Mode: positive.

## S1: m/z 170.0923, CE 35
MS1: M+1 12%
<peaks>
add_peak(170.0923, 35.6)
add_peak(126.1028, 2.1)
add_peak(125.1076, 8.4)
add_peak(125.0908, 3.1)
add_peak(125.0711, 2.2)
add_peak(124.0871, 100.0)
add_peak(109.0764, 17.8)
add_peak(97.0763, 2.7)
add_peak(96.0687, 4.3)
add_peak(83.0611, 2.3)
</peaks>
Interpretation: C7H11N3O2, seen as [M+H]+. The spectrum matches 1-Methyl-L-histidine, C(N)(Cc1cn(C)cn1)C(=O)O (MSI level 2). Could also be 3-methylhistidine (Cn1cncc1CC(N)C(=O)O). Belongs to Organic acids and derivatives > Carboxylic acids and derivatives. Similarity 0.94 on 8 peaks. tR 7.0 min.
Annotated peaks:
  170.0923: C7H12N3O2+ (precursor)
  125.0711: C6H9N2O+ loss of CH3NO
  124.0871: C6H10N3+ loss of CH2O2
  109.0764: C6H9N2+ loss of CH3NO2
  97.0763: C5H9N2+ loss of C2H3NO2
  83.0611: C4H7N2+ loss of C3H5NO2

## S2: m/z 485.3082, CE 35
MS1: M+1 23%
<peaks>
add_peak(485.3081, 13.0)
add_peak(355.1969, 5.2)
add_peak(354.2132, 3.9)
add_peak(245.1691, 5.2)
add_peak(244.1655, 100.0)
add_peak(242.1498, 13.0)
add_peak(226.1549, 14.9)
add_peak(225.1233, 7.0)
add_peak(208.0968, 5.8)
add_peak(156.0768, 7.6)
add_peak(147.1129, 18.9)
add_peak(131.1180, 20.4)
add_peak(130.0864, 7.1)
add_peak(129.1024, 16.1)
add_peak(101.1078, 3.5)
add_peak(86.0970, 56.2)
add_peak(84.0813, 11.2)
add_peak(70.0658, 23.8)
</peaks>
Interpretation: Ion C22H41N6O6+, likely [M+H]+ of C22H40N6O6; structure open. Class: Polypeptides. tR 7.0 min.
Annotated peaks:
  485.3081: C22H41N6O6+ (precursor)
  244.1655: C11H22N3O3+
  242.1498: C11H20N3O3+
  226.1549: C11H20N3O2+
  225.1233: C11H17N2O3+
  208.0968: C11H14NO3+
  156.0768: C6H10N3O2+
  147.1129: C6H15N2O2+
  131.1180: C6H15N2O+
  130.0864: C6H12NO2+
  129.1024: C6H13N2O+
  86.0970: C5H12N+
  84.0813: C5H10N+
  70.0658: C4H8N+
Ranked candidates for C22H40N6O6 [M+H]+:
  CCC(C)C(N)C(=O)NC(CCC(N)=O)C(=O)N1CCCC1C(=O)NC(CCCCN)C(=O)O (in silico) 17%
  CC(C)CC(N)C(=O)NC(CCC(N)=O)C(=O)N1CCCC1C(=O)NC(CCCCN)C(=O)O (in silico) 3%
  not listed 80%

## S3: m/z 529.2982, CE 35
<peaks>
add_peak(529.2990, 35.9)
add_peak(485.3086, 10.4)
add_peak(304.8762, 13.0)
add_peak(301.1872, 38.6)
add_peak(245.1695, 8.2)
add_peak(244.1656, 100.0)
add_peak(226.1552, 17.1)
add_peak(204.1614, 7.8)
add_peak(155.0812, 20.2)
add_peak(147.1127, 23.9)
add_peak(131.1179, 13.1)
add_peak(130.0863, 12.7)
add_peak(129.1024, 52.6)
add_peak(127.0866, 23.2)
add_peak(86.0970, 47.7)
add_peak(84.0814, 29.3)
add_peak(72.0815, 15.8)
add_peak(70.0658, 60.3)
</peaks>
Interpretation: Ion C23H41N6O8+, likely [M+H]+ of C23H40N6O8; structure open. Class: Polypeptides. tR 7.0 min.
Annotated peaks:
  529.2990: C23H41N6O8+ (precursor)
  485.3086: C22H41N6O6+ loss of CO2
  301.1872: C13H25N4O4+
  244.1656: C11H22N3O3+
  226.1552: C11H20N3O2+
  155.0812: C7H11N2O2+
  147.1127: C6H15N2O2+
  131.1179: C6H15N2O+
  130.0863: C6H12NO2+
  129.1024: C6H13N2O+
  127.0866: C6H11N2O+
  86.0970: C5H12N+
  84.0814: C5H10N+
  72.0815: C4H10N+
  70.0658: C4H8N+

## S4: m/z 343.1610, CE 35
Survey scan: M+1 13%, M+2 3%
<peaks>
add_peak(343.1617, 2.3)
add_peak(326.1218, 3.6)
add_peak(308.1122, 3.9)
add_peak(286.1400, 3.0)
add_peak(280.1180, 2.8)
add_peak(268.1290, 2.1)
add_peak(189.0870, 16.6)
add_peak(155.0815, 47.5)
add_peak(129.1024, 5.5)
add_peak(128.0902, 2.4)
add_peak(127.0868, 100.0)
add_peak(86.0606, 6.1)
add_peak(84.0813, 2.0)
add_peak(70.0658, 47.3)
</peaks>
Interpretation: Ion C14H23N4O6+, likely [M+H]+ of C14H22N4O6; structure open. Class: Carboxylic acids and derivatives. tR 7.1 min.
Annotated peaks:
  343.1617: C14H23N4O6+ (precursor)
  189.0870: C7H13N2O4+
  155.0815: C7H11N2O2+
  129.1024: C6H13N2O+
  127.0868: C6H11N2O+
  86.0606: C4H8NO+
  70.0658: C4H8N+
Ranked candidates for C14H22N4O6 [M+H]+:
  NCC(=O)N1CCCC1C(=O)N1CC(O)CC1C(=O)NCC(=O)O (in silico) 20%
  not listed 80%

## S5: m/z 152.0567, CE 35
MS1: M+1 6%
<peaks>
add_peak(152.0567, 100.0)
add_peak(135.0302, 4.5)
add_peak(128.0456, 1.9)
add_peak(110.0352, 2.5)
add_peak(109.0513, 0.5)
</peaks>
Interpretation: Composition C5H6N5O+; not identified further. Class: Imidazopyrimidines. tR 7.1 min.
Annotated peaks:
  152.0567: C5H6N5O+ (precursor)
  135.0302: C5H3N4O+ loss of NH3
  110.0352: C4H4N3O+ loss of CH2N2
  109.0513: C4H5N4+ loss of HNCO

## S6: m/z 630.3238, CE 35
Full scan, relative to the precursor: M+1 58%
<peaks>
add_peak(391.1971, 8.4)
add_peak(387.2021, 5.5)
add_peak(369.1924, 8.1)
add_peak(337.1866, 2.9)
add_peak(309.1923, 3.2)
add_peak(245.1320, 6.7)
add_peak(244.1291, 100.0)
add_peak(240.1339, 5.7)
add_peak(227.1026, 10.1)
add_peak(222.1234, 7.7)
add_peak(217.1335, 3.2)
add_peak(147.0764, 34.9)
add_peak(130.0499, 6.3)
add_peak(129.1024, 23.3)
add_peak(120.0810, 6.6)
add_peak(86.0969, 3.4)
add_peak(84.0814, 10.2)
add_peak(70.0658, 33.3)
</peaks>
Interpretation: Ion C30H44N7O8+, likely [M+H]+ of C30H43N7O8; structure open. Class: Polypeptides. tR 7.2 min.
Annotated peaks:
  387.2021: C19H31O8+
  244.1291: C10H18N3O4+
  227.1026: C10H15N2O4+
  222.1234: C11H16N3O2+
  147.0764: C5H11N2O3+
  130.0499: C5H8NO3+
  129.1024: C6H13N2O+
  120.0810: C8H10N+
  84.0814: C5H10N+
  70.0658: C4H8N+
Ranked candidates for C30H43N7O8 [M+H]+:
  NCCCCC(NC(=O)C1CCC(=O)N1)C(=O)NC(Cc1ccccc1)C(=O)N1CCCC1C(=O)NC(CCC(N)=O)C(=O)O (in silico) 23%
  not listed 77%

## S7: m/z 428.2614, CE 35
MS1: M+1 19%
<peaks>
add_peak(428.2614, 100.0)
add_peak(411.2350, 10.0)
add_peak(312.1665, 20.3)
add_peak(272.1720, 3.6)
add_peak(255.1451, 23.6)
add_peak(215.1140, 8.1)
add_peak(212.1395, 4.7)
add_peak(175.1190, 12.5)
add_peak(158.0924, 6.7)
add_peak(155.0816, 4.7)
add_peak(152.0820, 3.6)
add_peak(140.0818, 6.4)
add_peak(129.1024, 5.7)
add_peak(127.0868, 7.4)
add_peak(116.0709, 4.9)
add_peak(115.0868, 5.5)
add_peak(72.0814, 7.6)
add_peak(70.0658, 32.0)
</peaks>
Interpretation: Ion C18H34N7O5+, likely [M+H]+ of C18H33N7O5; structure open. Class: Polypeptides. tR 7.2 min.
Annotated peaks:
  428.2614: C18H34N7O5+ (precursor)
  411.2350: C18H31N6O5+ loss of NH3
  312.1665: C13H22N5O4+
  272.1720: C11H22N5O3+
  255.1451: C11H19N4O3+
  215.1140: C8H15N4O3+
  212.1395: C10H18N3O2+
  175.1190: C6H15N4O2+
  158.0924: C6H12N3O2+
  155.0816: C7H11N2O2+
  152.0820: C7H10N3O+
  140.0818: C6H10N3O+
  129.1024: C6H13N2O+
  127.0868: C6H11N2O+
  116.0709: C5H10NO2+
  115.0868: C5H11N2O+
  72.0814: C4H10N+
  70.0658: C4H8N+

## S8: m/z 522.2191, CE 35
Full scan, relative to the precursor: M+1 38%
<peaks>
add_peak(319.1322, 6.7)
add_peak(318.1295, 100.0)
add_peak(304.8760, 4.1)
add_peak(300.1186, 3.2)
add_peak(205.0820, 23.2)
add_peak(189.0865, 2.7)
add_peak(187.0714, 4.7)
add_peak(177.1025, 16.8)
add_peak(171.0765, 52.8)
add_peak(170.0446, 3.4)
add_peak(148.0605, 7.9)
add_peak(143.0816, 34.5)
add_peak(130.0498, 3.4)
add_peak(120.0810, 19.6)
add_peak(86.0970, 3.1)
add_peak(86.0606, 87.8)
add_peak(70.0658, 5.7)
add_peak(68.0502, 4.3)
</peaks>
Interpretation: Ion C23H32N5O9+, likely [M+H]+ of C23H31N5O9; structure open. Class: Carboxylic acids and derivatives. tR 7.2 min.
Annotated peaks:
  318.1295: C12H20N3O7+
  205.0820: C7H13N2O5+
  187.0714: C7H11N2O4+
  177.1025: C10H13N2O+
  171.0765: C7H11N2O3+
  148.0605: C5H10NO4+
  143.0816: C6H11N2O2+
  120.0810: C8H10N+
  86.0606: C4H8NO+
  70.0658: C4H8N+
  68.0502: C4H6N+
Ranked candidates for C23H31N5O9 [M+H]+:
  NCC(=O)NC(Cc1ccccc1)C(=O)N1CC(O)CC1C(=O)NCC(=O)NC(CCC(=O)O)C(=O)O (in silico) 20%
  not listed 80%

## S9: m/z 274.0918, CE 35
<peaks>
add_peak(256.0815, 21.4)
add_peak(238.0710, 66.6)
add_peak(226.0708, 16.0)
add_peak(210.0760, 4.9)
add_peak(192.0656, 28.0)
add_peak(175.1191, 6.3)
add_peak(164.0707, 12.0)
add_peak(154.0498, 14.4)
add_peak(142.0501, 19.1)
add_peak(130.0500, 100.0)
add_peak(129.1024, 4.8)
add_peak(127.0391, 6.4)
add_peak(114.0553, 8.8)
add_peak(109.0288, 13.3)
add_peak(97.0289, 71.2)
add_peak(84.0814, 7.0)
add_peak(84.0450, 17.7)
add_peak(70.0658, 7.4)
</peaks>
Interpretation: Composition C11H16NO7+; not identified further. Class: Carboxylic acids and derivatives. tR 7.2 min.
Annotated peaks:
  256.0815: C11H14NO6+ loss of H2O
  238.0710: C11H12NO5+ loss of 2 H2O
  226.0708: C10H12NO5+ loss of CH4O2
  210.0760: C10H12NO4+ loss of CH2O2 + H2O
  192.0656: C10H10NO3+ loss of CH6O4
  164.0707: C9H10NO2+
  154.0498: C7H8NO3+
  142.0501: C6H8NO3+
  130.0500: C5H8NO3+
  127.0391: C6H7O3+
  114.0553: C5H8NO2+
  109.0288: C6H5O2+
  97.0289: C5H5O2+
  84.0814: C5H10N+
  84.0450: C4H6NO+
  70.0658: C4H8N+
Ranked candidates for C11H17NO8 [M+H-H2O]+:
  N-Fructosyl pyroglutamate, O=C(O)C1CCC(=O)N1CC1(O)OC(CO)C(O)C1O 12%
  O=C(O)C1CCC(=O)N1CC1(O)OCC(O)C(O)C1O 7%
  O=C(CN1C(=O)CCC1C(=O)O)C(O)C(O)C(O)CO 4%
  not listed 77%

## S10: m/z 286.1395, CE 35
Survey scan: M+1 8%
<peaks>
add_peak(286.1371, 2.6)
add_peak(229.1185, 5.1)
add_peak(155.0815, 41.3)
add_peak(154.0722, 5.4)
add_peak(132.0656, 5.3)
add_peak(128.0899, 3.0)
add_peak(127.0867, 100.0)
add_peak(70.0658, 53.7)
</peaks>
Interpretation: Composition C12H20N3O5+; not identified further. Class: Carboxylic acids and derivatives. tR 7.2 min.
Annotated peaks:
  286.1371: C12H20N3O5+ (precursor)
  229.1185: C10H17N2O4+ loss of C2H3NO
  155.0815: C7H11N2O2+
  154.0722: C4H12NO5+
  132.0656: C5H10NO3+
  127.0867: C6H11N2O+
  70.0658: C4H8N+

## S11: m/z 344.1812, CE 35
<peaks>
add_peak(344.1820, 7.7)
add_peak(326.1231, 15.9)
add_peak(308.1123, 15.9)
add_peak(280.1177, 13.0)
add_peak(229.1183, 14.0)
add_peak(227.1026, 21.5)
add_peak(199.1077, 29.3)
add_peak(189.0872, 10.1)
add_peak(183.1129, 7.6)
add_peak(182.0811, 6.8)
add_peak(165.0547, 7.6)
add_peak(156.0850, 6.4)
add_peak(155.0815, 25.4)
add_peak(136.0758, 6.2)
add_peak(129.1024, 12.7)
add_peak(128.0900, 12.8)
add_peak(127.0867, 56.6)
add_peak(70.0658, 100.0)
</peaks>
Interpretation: Ion C15H26N3O6+, likely [M+H]+ of C15H25N3O6; structure open. tR 7.2 min.
Annotated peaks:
  344.1820: C15H26N3O6+ (precursor)
  280.1177: C14H18NO5+ loss of CH8N2O
  229.1183: C10H17N2O4+
  227.1026: C10H15N2O4+
  199.1077: C9H15N2O3+
  189.0872: C7H13N2O4+
  183.1129: C9H15N2O2+
  182.0811: C9H12NO3+
  165.0547: C9H9O3+
  155.0815: C7H11N2O2+
  136.0758: C8H10NO+
  129.1024: C6H13N2O+
  127.0867: C6H11N2O+
  70.0658: C4H8N+

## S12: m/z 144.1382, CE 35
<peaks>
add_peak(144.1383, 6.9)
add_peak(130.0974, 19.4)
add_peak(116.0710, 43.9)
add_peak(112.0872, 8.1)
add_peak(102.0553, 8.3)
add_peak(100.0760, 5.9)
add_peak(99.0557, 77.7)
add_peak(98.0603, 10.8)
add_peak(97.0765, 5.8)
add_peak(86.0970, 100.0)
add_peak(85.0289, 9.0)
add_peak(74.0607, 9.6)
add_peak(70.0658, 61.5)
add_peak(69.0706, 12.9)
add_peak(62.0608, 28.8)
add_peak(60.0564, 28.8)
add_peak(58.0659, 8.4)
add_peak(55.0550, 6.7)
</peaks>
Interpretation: Composition C8H18NO+; not identified further. tR 7.2 min.
Annotated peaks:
  144.1383: C8H18NO+ (precursor)
  100.0760: C5H10NO+ loss of C3H8
  86.0970: C5H12N+ loss of C3H6O
  74.0607: C3H8NO+ loss of C5H10
  70.0658: C4H8N+ loss of C4H10O
  69.0706: C5H9+ loss of C3H9NO
  62.0608: C2H8NO+ loss of C6H10
  58.0659: C3H8N+ loss of C5H10O
  55.0550: C4H7+ loss of C4H11NO

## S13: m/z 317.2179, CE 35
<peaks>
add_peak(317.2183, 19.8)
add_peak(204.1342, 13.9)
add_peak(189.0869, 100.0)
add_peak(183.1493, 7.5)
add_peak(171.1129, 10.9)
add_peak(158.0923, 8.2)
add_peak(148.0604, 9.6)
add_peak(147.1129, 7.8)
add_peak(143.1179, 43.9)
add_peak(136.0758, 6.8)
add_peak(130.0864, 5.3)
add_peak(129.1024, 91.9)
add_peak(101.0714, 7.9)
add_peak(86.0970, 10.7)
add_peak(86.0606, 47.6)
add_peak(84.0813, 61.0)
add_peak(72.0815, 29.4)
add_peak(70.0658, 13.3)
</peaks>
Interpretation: Ion C14H29N4O4+, likely [M+H]+ of C14H28N4O4; structure open. tR 7.3 min.
Annotated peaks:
  317.2183: C14H29N4O4+ (precursor)
  204.1342: C8H18N3O3+
  189.0869: C7H13N2O4+
  183.1493: C10H19N2O+
  171.1129: C8H15N2O2+
  158.0923: C6H12N3O2+
  148.0604: C5H10NO4+
  147.1129: C6H15N2O2+
  143.1179: C7H15N2O+
  136.0758: C8H10NO+
  130.0864: C6H12NO2+
  129.1024: C6H13N2O+
  101.0714: C4H9N2O+
  86.0970: C5H12N+
  86.0606: C4H8NO+
  84.0813: C5H10N+
  72.0815: C4H10N+
  70.0658: C4H8N+

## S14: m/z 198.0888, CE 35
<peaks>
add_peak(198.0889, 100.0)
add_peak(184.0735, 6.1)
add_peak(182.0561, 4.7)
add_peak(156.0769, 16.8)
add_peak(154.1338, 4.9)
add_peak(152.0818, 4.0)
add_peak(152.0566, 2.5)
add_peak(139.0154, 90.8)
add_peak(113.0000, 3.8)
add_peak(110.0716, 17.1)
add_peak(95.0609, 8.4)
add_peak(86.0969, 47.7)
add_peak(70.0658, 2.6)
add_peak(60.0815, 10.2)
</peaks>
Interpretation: Composition C6H17NO4P+; not identified further. tR 7.3 min.
Annotated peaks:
  198.0889: C6H17NO4P+ (precursor)
  184.0735: C5H15NO4P+ loss of CH2
  139.0154: C3H8O4P+ loss of C3H9N
  113.0000: CH6O4P+ loss of C5H11N
  86.0969: C5H12N+
  60.0815: C3H10N+
Ranked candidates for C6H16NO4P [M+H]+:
  2-[hydroxy(methoxy)phosphoryl]oxyethyl-trimethylazanium, COP(=O)([O-])OCC[N+](C)(C)C 24%
  not listed 76%

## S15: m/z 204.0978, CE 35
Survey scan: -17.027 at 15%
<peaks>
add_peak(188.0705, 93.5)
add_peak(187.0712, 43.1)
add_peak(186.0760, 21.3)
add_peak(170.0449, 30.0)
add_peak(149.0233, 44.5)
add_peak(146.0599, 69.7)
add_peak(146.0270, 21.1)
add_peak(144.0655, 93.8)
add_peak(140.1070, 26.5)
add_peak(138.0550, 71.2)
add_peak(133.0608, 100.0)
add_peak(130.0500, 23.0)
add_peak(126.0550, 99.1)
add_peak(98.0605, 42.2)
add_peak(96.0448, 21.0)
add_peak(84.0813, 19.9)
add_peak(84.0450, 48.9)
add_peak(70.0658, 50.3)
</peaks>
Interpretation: Best ion formula, uncertain: C7H14N3O4+. tR 7.3 min.
Annotated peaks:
  187.0712: C7H11N2O4+ loss of NH3
  144.0655: C6H10NO3+ loss of CH4N2O
  133.0608: C4H9N2O3+ loss of C3H5NO
  130.0500: C5H8NO3+ loss of C2H6N2O
  126.0550: C6H8NO2+ loss of CH6N2O2
  98.0605: C5H8NO+
  96.0448: C5H6NO+
  84.0813: C5H10N+
  84.0450: C4H6NO+
  70.0658: C4H8N+

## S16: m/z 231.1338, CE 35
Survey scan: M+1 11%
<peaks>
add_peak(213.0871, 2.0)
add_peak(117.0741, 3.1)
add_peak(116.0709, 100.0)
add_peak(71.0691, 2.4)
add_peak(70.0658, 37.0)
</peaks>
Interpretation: Composition C10H19N2O4+; not identified further. Class: Carboxylic acids and derivatives. tR 7.4 min.
Annotated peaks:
  116.0709: C5H10NO2+
  70.0658: C4H8N+

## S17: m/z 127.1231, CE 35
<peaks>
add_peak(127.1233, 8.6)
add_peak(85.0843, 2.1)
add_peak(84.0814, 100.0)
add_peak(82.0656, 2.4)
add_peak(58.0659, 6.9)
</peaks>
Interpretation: Composition C7H15N2+; not identified further. tR 7.4 min.
Annotated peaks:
  127.1233: C7H15N2+ (precursor)
  84.0814: C5H10N+ loss of C2H5N
  58.0659: C3H8N+ loss of C4H7N

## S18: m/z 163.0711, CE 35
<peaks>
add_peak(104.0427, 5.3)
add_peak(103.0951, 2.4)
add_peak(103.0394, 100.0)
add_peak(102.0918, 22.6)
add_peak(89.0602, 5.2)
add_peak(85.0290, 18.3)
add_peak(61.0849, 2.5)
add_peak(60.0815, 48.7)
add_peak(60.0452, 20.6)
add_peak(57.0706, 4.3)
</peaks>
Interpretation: Ion C5H11N2O4+, likely [M+H]+ of C5H10N2O4; structure open. tR 7.5 min.
Annotated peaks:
  103.0394: C4H7O3+ loss of CH4N2O
  89.0602: C4H9O2+ loss of CH2N2O2
  85.0290: C4H5O2+ loss of CH6N2O2
  60.0815: C3H10N+
  60.0452: C2H6NO+
  57.0706: C4H9+

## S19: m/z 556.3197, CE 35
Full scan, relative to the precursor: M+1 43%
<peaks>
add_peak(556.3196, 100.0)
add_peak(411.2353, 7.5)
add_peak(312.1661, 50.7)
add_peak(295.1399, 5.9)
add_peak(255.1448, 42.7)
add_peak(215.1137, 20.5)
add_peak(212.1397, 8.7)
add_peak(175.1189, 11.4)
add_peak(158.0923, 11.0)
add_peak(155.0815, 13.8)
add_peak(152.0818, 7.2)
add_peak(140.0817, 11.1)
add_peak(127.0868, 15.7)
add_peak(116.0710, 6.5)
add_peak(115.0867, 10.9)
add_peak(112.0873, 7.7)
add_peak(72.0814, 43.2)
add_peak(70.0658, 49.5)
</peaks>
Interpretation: Ion C23H42N9O7+, likely [M+H]+ of C23H41N9O7; structure open. Class: Polypeptides. tR 7.5 min.
Annotated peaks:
  556.3196: C23H42N9O7+ (precursor)
  411.2353: C18H31N6O5+
  312.1661: C11H20N8O3+•
  295.1399: C13H19N4O4+
  215.1137: C8H15N4O3+
  212.1397: C10H18N3O2+
  175.1189: C6H15N4O2+
  158.0923: C6H12N3O2+
  155.0815: C7H11N2O2+
  152.0818: C7H10N3O+
  140.0817: C6H10N3O+
  127.0868: C6H11N2O+
  116.0710: C5H10NO2+
  115.0867: C5H11N2O+
  112.0873: C5H10N3+
  72.0814: C4H10N+
  70.0658: C4H8N+

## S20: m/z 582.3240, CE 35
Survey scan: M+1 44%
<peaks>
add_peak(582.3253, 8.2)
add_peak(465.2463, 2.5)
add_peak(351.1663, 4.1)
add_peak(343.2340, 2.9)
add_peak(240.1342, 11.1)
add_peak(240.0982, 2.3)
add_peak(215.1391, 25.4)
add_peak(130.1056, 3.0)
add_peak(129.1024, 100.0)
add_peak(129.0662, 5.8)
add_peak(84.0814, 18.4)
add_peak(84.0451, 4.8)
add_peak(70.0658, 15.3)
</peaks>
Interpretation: Ion C26H44N7O8+, likely [M+H]+ of C26H43N7O8; structure open. Class: Polypeptides. tR 7.6 min.
Annotated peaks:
  582.3253: C26H44N7O8+ (precursor)
  351.1663: C16H23N4O5+
  240.1342: C11H18N3O3+
  215.1391: C10H19N2O3+
  129.1024: C6H13N2O+
  129.0662: C5H9N2O2+
  84.0814: C5H10N+
  84.0451: C4H6NO+
  70.0658: C4H8N+
Ranked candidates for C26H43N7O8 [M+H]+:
  CC(C)C(NC(=O)C1CCCN1C(=O)C(CCCCN)NC(=O)C(CCC(N)=O)NC(=O)C1CCC(=O)N1)C(=O)O (in silico) 21%
  not listed 79%

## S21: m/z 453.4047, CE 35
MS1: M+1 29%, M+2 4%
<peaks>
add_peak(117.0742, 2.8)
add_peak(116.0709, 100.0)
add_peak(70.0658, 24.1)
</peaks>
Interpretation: Ion C27H53N2O3+; neutral C27H52N2O3, RDBE 3; structure open. tR 7.6 min.
Annotated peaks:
  116.0709: C5H10NO2+
  70.0658: C4H8N+

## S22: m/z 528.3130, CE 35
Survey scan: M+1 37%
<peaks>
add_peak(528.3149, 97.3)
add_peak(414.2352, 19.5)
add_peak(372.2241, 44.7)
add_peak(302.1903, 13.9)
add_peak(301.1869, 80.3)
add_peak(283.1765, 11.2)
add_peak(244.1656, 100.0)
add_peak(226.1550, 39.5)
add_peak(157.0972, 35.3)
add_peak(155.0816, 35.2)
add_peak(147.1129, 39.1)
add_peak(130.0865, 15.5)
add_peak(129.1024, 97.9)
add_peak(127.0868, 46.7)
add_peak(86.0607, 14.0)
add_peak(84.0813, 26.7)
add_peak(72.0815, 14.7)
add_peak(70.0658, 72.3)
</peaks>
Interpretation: Ion C23H42N7O7+, likely [M+H]+ of C23H41N7O7; structure open. Class: Polypeptides. tR 7.7 min.
Annotated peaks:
  528.3149: C23H42N7O7+ (precursor)
  414.2352: C18H32N5O6+
  372.2241: C16H30N5O5+
  301.1869: C13H25N4O4+
  244.1656: C11H22N3O3+
  226.1550: C11H20N3O2+
  157.0972: C7H13N2O2+
  155.0816: C7H11N2O2+
  147.1129: C6H15N2O2+
  130.0865: C6H12NO2+
  129.1024: C6H13N2O+
  127.0868: C6H11N2O+
  86.0607: C4H8NO+
  84.0813: C5H10N+
  72.0815: C4H10N+
  70.0658: C4H8N+

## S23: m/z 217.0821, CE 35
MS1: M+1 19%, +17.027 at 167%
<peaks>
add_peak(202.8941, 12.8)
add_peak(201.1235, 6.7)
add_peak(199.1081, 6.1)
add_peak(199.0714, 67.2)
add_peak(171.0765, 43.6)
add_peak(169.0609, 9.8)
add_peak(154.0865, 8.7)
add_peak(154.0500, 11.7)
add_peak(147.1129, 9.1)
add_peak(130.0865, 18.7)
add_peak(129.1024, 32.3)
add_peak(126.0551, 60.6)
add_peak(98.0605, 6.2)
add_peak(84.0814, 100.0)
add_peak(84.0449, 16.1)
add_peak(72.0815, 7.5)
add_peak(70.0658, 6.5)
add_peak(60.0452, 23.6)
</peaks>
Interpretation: Composition C8H13N2O5+; not identified further. Class: Carboxylic acids and derivatives. tR 7.7 min.
Annotated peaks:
  199.0714: C8H11N2O4+ loss of H2O
  171.0765: C7H11N2O3+ loss of CH2O2
  169.0609: C7H9N2O3+ loss of CH4O2
  154.0500: C7H8NO3+ loss of CH5NO2
  130.0865: C6H12NO2+ loss of C2HNO3
  129.1024: C6H13N2O+ loss of C2O4
  126.0551: C6H8NO2+ loss of C2H5NO3
  98.0605: C5H8NO+
  84.0814: C5H10N+
  84.0449: C4H6NO+
  72.0815: C4H10N+
  70.0658: C4H8N+
  60.0452: C2H6NO+

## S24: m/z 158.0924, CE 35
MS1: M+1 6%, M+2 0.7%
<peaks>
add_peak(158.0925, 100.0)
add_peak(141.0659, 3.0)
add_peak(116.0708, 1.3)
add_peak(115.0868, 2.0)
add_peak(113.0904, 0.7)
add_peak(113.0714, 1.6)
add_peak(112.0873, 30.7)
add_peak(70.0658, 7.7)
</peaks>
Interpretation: Composition C6H12N3O2+; not identified further. Class: Carboxylic acids and derivatives. May be an in-source fragment. tR 7.7 min.
Annotated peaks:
  158.0925: C6H12N3O2+ (precursor)
  141.0659: C6H9N2O2+ loss of NH3
  116.0708: C5H10NO2+ loss of CH2N2
  115.0868: C5H11N2O+ loss of HNCO
  113.0714: C5H9N2O+ loss of CH3NO
  112.0873: C5H10N3+ loss of CH2O2
  70.0658: C4H8N+ loss of C2H4N2O2

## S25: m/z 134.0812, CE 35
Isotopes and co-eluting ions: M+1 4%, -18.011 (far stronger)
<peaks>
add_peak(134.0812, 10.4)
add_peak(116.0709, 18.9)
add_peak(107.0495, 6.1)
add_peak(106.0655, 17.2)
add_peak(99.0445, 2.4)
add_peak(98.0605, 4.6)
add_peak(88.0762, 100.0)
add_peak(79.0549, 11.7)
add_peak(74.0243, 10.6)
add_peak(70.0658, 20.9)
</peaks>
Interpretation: Ion C5H12NO3+, likely [M+H]+ of C5H11NO3; structure open. Class: Carboxylic acids and derivatives. tR 7.7 min.
Annotated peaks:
  134.0812: C5H12NO3+ (precursor)
  116.0709: C5H10NO2+ loss of H2O
  98.0605: C5H8NO+ loss of 2 H2O
  88.0762: C4H10NO+ loss of CH2O2
  74.0243: C2H4NO2+ loss of C3H8O
  70.0658: C4H8N+ loss of CH2O2 + H2O
Ranked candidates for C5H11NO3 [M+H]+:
  CCC(O)C(N)C(=O)O 13%
  2-Amino-4-hydroxy-3-methylbutanoic acid, CC(CO)C(N)C(=O)O 5%
  2-amino-4-hydroxypentanoic acid, CC(O)CC(N)C(=O)O 5%
  not listed 77%

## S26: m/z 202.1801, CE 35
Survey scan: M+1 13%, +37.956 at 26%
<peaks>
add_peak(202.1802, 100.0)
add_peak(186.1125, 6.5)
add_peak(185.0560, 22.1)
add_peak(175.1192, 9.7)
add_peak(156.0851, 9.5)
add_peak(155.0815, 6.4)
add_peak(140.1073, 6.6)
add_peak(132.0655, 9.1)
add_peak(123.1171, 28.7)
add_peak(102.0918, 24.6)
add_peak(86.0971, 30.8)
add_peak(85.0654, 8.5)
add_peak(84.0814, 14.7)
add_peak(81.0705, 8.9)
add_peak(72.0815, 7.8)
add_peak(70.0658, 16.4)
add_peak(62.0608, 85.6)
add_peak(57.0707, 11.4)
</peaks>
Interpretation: Composition C11H24NO2+; not identified further. tR 7.8 min.
Annotated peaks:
  202.1802: C11H24NO2+ (precursor)
  140.1073: C8H14NO+ loss of C3H10O
  123.1171: C9H15+ loss of C2H9NO2
  102.0918: C5H12NO+
  86.0971: C5H12N+
  85.0654: C5H9O+
  84.0814: C5H10N+
  81.0705: C6H9+
  72.0815: C4H10N+
  70.0658: C4H8N+
  62.0608: C2H8NO+
  57.0707: C4H9+
Ranked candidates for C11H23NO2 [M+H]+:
  4-Hydroxy-1-(2-hydroxyethyl)-2,2,6,6-tetramethylpiperidine, CC1(C)CC(O)CC(C)(C)N1CCO 15%
  not listed 85%

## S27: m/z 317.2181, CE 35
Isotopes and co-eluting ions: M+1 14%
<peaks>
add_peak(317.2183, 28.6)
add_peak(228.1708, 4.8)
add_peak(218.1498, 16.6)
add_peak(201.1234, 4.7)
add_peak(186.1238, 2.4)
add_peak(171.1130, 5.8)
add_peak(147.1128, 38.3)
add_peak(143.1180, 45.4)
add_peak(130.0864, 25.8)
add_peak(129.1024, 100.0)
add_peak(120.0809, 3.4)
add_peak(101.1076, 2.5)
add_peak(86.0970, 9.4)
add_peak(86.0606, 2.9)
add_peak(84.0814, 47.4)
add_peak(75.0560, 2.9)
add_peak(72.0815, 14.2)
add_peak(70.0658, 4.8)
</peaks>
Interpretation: Ion C14H29N4O4+, likely [M+H]+ of C14H28N4O4; structure open. Class: Polypeptides. tR 7.8 min.
Annotated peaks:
  317.2183: C14H29N4O4+ (precursor)
  228.1708: C11H22N3O2+ loss of C3H7NO2
  218.1498: C9H20N3O3+ loss of C5H9NO
  201.1234: C9H17N2O3+
  171.1130: C8H15N2O2+
  147.1128: C6H15N2O2+
  143.1180: C7H15N2O+
  130.0864: C6H12NO2+
  129.1024: C6H13N2O+
  86.0970: C5H12N+
  84.0814: C5H10N+
  72.0815: C4H10N+
  70.0658: C4H8N+

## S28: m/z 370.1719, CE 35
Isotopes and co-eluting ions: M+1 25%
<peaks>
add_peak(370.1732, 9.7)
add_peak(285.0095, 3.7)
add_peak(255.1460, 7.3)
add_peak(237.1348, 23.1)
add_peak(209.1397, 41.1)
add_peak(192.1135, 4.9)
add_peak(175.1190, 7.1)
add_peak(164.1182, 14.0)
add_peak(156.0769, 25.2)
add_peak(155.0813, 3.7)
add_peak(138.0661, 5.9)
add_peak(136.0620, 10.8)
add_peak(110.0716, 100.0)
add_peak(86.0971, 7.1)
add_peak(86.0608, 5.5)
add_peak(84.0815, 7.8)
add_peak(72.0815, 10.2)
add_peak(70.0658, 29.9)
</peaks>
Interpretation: Ion C15H24N5O6+, likely [M+H]+ of C15H23N5O6; structure open. Class: Polypeptides. tR 7.9 min.
Annotated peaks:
  370.1732: C15H24N5O6+ (precursor)
  255.1460: C11H19N4O3+
  192.1135: C10H14N3O+
  175.1190: C6H15N4O2+
  164.1182: C9H14N3+
  156.0769: C6H10N3O2+
  138.0661: C6H8N3O+
  136.0620: C5H6N5+
  110.0716: C5H8N3+
  86.0971: C5H12N+
  86.0608: C4H8NO+
  84.0815: C5H10N+
  72.0815: C4H10N+
  70.0658: C4H8N+
Ranked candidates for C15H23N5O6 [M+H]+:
  CC(C)C(NC(=O)C(N)Cc1cnc[nH]1)C(=O)NC(CC(=O)O)C(=O)O 53%
  not listed 47%

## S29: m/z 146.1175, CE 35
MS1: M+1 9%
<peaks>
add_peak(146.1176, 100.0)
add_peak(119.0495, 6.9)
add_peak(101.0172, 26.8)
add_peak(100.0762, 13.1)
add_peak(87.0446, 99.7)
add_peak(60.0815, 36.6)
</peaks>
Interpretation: Composition C7H16NO2+; not identified further. tR 7.9 min.
Annotated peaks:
  146.1176: C7H16NO2+ (precursor)
  100.0762: C5H10NO+ loss of C2H6O
  87.0446: C4H7O2+ loss of C3H9N
  60.0815: C3H10N+ loss of C4H6O2
Ranked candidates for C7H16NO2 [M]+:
  Acetylcholine, CC(=O)OCC[N+](C)(C)C 30%
  Deoxycarnitine, C[N+](C)(C)CCCC(=O)O 10%
  not listed 60%

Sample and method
Organism: Bacteroides thetaiotaomicron
Acquired on: Thermo Q-Exactive HF
This injection: material: microbial cells; time: 24 h; strain: ATCC 29148; method: HILIC-HRMS; treatment: 13C-labelled inulin tracer; sample source: Bacteroides thetaiotaomicron cells
Title: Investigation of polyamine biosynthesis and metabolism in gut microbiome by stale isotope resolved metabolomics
